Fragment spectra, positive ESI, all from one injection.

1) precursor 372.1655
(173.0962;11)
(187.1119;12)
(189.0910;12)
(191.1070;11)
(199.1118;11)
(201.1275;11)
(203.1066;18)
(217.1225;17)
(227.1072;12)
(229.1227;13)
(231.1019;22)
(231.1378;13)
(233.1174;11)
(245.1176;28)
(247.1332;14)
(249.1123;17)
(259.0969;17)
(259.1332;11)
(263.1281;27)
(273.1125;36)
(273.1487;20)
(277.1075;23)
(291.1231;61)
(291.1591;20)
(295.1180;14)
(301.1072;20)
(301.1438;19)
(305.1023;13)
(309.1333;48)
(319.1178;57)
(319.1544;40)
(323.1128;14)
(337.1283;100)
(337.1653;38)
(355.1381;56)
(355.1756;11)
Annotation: C17H26NO8+; most likely C17H22O8 as [M+NH4]+. No structure assigned. (p = 0.97). Observed at 4.8 min.
Peak formulas, by exact mass: 355.1381: C17H23O8+ (loss of NH3); 337.1283: C17H21O7+ (loss of H2O + NH3); 323.1128: C16H19O7+ (loss of CH7NO); 319.1178: C17H19O6+ (loss of 2 H2O + NH3); 309.1333: C16H21O6+ (loss of CH5NO2); 305.1023: C16H17O6+ (loss of CH9NO2); 301.1072: C17H17O5+ (loss of H9NO3); 295.1180: C15H19O6+ (loss of C2H7NO2); 291.1231: C16H19O5+ (loss of CH7NO3); 277.1075: C15H17O5+ (loss of C2H9NO3); 273.1125: C16H17O4+ (loss of CH9NO4); 263.1281: C15H19O4+; 259.1332: C16H19O3+; 259.0969: C15H15O4+; 249.1123: C14H17O4+; 247.1332: C15H19O3+; 245.1176: C15H17O3+; 233.1174: C14H17O3+; 231.1378: C15H19O2+; 231.1019: C14H15O3+; 229.1227: C15H17O2+; 227.1072: C15H15O2+; 217.1225: C14H17O2+; 203.1066: C13H15O2+; 201.1275: C14H17O+; 199.1118: C14H15O+; 191.1070: C12H15O2+; 189.0910: C12H13O2+; 187.1119: C13H15O+; 173.0962: C12H13O+

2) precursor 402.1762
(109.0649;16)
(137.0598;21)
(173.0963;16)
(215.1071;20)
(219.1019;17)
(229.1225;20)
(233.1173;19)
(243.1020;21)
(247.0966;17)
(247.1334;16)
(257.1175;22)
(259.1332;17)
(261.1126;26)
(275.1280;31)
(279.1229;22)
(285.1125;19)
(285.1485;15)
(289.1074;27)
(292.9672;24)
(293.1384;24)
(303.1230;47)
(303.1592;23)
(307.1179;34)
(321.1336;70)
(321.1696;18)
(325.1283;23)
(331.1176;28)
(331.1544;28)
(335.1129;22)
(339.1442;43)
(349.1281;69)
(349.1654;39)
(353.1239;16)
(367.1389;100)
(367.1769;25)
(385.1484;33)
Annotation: C18H28NO9+; most likely C18H24O9 as [M+NH4]+. No structure assigned. (p = 0.96). Observed at 4.8 min.
Peak formulas, by exact mass: 385.1484: C18H25O9+ (loss of NH3); 367.1389: C18H23O8+ (loss of H2O + NH3); 353.1239: C17H21O8+ (loss of CH7NO); 349.1281: C18H21O7+ (loss of 2 H2O + NH3); 339.1442: C17H23O7+ (loss of CH5NO2); 335.1129: C17H19O7+ (loss of CH9NO2); 331.1176: C18H19O6+ (loss of H9NO3); 325.1283: C16H21O7+ (loss of C2H7NO2); 321.1336: C17H21O6+ (loss of CH7NO3); 307.1179: C16H19O6+ (loss of C2H9NO3); 303.1230: C17H19O5+ (loss of CH9NO4); 293.1384: C16H21O5+; 289.1074: C16H17O5+; 285.1125: C17H17O4+; 279.1229: C15H19O5+; 275.1280: C16H19O4+; 261.1126: C15H17O4+; 259.1332: C16H19O3+; 257.1175: C16H17O3+; 247.1334: C15H19O3+; 243.1020: C15H15O3+; 233.1173: C14H17O3+; 229.1225: C15H17O2+; 219.1019: C13H15O3+; 215.1071: C14H15O2+; 173.0963: C12H13O+; 137.0598: C8H9O2+; 109.0649: C7H9O+

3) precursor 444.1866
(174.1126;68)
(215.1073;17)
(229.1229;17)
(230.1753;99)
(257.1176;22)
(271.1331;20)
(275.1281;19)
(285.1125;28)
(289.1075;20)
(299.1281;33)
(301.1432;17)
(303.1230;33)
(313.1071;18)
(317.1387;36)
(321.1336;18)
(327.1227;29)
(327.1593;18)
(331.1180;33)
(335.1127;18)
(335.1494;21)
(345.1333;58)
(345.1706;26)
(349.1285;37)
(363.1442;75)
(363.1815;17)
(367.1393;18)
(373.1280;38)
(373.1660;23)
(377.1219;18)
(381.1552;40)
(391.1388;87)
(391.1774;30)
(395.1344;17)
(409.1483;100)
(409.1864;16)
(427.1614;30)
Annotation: Composition C20H30NO10+; not identified further. (p = 0.99). Observed at 4.8 min.
Peak formulas, by exact mass: 427.1614: C20H27O10+ (loss of NH3); 409.1483: C20H25O9+ (loss of H2O + NH3); 395.1344: C19H23O9+ (loss of CH7NO); 391.1388: C20H23O8+ (loss of 2 H2O + NH3); 381.1552: C19H25O8+ (loss of CH5NO2); 373.1280: C20H21O7+ (loss of H9NO3); 367.1393: C18H23O8+ (loss of C2H7NO2); 363.1442: C19H23O7+ (loss of CH7NO3); 349.1285: C18H21O7+ (loss of C2H9NO3); 345.1333: C19H21O6+ (loss of CH9NO4); 335.1494: C18H23O6+; 335.1127: C17H19O7+; 331.1180: C18H19O6+; 327.1227: C19H19O5+; 321.1336: C17H21O6+; 317.1387: C18H21O5+; 313.1071: C18H17O5+; 303.1230: C17H19O5+; 301.1432: C18H21O4+; 299.1281: C18H19O4+; 285.1125: C17H17O4+; 275.1281: C16H19O4+; 271.1331: C17H19O3+; 230.1753: C12H24NO3+; 229.1229: C15H17O2+; 215.1073: C14H15O2+; 174.1126: C8H16NO3+

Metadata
Source given for the study: environmental samples
MS platform: Q Exactive
Study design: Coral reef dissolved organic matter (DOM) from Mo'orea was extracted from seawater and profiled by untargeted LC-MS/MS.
Setting: coral reef, Mo'orea
Material: seawater DOM (PPL extract)
Method: Q Exactive LC-MS/MS, PPL extract
Dataset: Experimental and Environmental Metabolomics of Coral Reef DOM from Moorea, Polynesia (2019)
